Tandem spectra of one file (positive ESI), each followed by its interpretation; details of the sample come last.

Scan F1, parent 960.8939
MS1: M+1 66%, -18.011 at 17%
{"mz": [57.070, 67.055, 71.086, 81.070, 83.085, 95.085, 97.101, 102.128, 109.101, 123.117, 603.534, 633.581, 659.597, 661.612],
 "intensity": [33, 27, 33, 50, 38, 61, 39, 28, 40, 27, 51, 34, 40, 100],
 "label": ["C4H9+", "C5H7+", "C5H11+", "C6H9+", "C6H11+", "C7H11+", "C7H13+", "", "C8H13+", "C9H15+", "C39H71O4+", "C41H77O4+", "C43H79O4+", "C43H81O4+"]}
Result: Ion formula C61H118NO6+; adduct and structure open. Observed at 25.5 min. Energy setting: 27.5.

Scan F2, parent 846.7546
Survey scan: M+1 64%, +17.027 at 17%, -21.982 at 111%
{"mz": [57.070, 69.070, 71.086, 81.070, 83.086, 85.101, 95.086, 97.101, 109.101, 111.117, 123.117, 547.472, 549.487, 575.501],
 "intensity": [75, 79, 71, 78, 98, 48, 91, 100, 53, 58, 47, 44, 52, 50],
 "label": ["C4H9+", "C5H9+", "C5H11+", "C6H9+", "C6H11+", "C6H13+", "C7H11+", "C7H13+", "C8H13+", "C8H15+", "C9H15+", "C35H63O4+", "C35H65O4+", "C37H67O4+"]}
Result: Ion C53H100NO6+, likely [M+NH4]+ of C53H96O6; structure open. Class: Glycerolipids. Observed at 25.6 min. Energy setting: 27.5.

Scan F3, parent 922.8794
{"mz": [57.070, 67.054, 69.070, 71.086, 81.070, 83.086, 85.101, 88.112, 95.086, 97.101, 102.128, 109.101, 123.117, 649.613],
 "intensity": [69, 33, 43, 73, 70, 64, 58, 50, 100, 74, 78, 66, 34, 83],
 "label": ["C4H9+", "C5H7+", "C5H9+", "C5H11+", "C6H9+", "C6H11+", "C6H13+", "", "C7H11+", "C7H13+", "", "C8H13+", "C9H15+", "C42H81O4+"]}
Result: Ion formula C58H116NO6+; adduct and structure open. Observed at 25.6 min. Energy setting: 27.5.

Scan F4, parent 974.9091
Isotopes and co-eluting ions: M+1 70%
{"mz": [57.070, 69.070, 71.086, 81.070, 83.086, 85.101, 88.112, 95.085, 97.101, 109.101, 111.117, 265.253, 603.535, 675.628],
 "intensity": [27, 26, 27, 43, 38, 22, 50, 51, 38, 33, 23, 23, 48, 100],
 "label": ["C4H9+", "C5H9+", "C5H11+", "C6H9+", "C6H11+", "C6H13+", "", "C7H11+", "C7H13+", "C8H13+", "C8H15+", "C18H33O+", "C39H71O4+", "C44H83O4+"]}
Result: Ion formula C62H120NO6+; adduct and structure open. Observed at 25.6 min. Energy setting: 27.5.

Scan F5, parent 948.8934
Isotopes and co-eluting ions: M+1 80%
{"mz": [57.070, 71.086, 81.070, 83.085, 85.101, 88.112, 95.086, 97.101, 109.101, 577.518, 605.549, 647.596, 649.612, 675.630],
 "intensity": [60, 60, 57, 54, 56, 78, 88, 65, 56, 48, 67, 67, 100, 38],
 "label": ["C4H9+", "C5H11+", "C6H9+", "C6H11+", "C6H13+", "", "C7H11+", "C7H13+", "C8H13+", "C37H69O4+", "C39H73O4+", "C42H79O4+", "C42H81O4+", "C44H83O4+"]}
Result: Ion formula C60H118NO6+; adduct and structure open. Observed at 25.7 min. Energy setting: 27.5.

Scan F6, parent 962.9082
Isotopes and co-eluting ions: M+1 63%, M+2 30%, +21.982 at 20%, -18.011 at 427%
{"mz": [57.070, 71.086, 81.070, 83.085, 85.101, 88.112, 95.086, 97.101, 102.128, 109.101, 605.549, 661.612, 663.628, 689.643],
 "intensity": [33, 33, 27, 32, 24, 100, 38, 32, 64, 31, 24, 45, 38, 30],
 "label": ["C4H9+", "C5H11+", "C6H9+", "C6H11+", "C6H13+", "", "C7H11+", "C7H13+", "", "C8H13+", "C39H73O4+", "C43H81O4+", "C43H83O4+", "C45H85O4+"]}
Result: Ion formula C61H120NO6+; adduct and structure open. Observed at 25.7 min. Energy setting: 27.5.

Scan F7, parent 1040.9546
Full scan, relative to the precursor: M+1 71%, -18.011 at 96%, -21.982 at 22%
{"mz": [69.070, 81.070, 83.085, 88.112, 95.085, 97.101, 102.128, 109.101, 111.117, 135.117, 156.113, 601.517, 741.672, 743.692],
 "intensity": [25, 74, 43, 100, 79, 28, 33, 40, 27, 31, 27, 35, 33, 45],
 "label": ["C5H9+", "C6H9+", "C6H11+", "", "C7H11+", "C7H13+", "", "C8H13+", "C8H15+", "C10H15+", "", "C39H69O4+", "C49H89O4+", "C49H91O4+"]}
Result: Ion formula C67H126NO6+; adduct and structure open. Observed at 25.8 min. Energy setting: 27.5.

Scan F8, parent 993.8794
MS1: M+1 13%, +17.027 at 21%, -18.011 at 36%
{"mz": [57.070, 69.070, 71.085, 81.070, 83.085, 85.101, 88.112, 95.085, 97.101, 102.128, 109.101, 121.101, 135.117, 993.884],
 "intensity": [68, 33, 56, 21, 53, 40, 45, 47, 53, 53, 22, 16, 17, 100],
 "label": ["C4H9+", "C5H9+", "C5H11+", "C6H9+", "C6H11+", "C6H13+", "", "C7H11+", "C7H13+", "", "C8H13+", "C9H13+", "C10H15+", "C63H118NaO6+ (precursor)"]}
Result: Ion formula probably C63H118NaO6+. Observed at 25.8 min. Energy setting: 27.5.

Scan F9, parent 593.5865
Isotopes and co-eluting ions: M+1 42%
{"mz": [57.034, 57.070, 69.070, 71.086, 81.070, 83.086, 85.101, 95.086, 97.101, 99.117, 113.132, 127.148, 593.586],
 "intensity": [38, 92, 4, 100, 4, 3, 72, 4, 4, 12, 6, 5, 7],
 "label": ["C3H5O+", "C4H9+", "", "C5H11+", "", "", "C6H13+", "", "C7H13+", "C7H15+", "C8H17+", "C9H19+", "C39H77O3+ (precursor)"]}
Result: Precursor ion composition C39H77O3+; no structure assigned. Observed at 25.8 min. Energy setting: 27.5.

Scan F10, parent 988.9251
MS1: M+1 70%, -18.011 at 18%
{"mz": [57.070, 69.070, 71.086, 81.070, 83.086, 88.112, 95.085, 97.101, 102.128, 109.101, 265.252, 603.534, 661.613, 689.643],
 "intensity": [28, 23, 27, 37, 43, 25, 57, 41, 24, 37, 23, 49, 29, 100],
 "label": ["C4H9+", "C5H9+", "C5H11+", "C6H9+", "C6H11+", "", "C7H11+", "C7H13+", "", "C8H13+", "C18H33O+", "C39H71O4+", "C43H81O4+", "C45H85O4+"]}
Result: Ion formula C63H122NO6+; adduct and structure open. Observed at 25.8 min. Energy setting: 27.5.

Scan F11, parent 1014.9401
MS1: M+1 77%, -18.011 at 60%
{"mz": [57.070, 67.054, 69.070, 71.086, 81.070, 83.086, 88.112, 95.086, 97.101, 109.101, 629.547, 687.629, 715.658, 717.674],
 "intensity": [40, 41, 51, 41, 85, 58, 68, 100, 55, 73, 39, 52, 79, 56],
 "label": ["C4H9+", "C5H7+", "C5H9+", "C5H11+", "C6H9+", "C6H11+", "", "C7H11+", "C7H13+", "C8H13+", "C41H73O4+", "C45H83O4+", "C47H87O4+", "C47H89O4+"]}
Result: Ion formula C65H124NO6+; adduct and structure open. Class: Glycerolipids. Observed at 25.8 min. Energy setting: 27.5.

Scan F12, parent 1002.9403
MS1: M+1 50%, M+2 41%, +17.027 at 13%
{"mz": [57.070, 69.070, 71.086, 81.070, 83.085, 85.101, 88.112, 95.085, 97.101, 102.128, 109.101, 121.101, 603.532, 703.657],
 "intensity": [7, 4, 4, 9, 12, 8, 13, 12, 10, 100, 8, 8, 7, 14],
 "label": ["C4H9+", "C5H9+", "C5H11+", "C6H9+", "C6H11+", "C6H13+", "", "C7H11+", "C7H13+", "", "C8H13+", "C9H13+", "C39H71O4+", "C46H87O4+"]}
Result: Ion formula C64H124NO6+; adduct and structure open. Observed at 25.8 min. Energy setting: 27.5.

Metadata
MS platform: Thermo Q Exactive Orbitrap
Run type: pooled QC
Method: positive mode
Run details: sample source: Heart; genotype: WT; chromatography: Reversed phase; Imtakt Cadenza CD-C18 (150 x 2.1mm, 3um)
Project: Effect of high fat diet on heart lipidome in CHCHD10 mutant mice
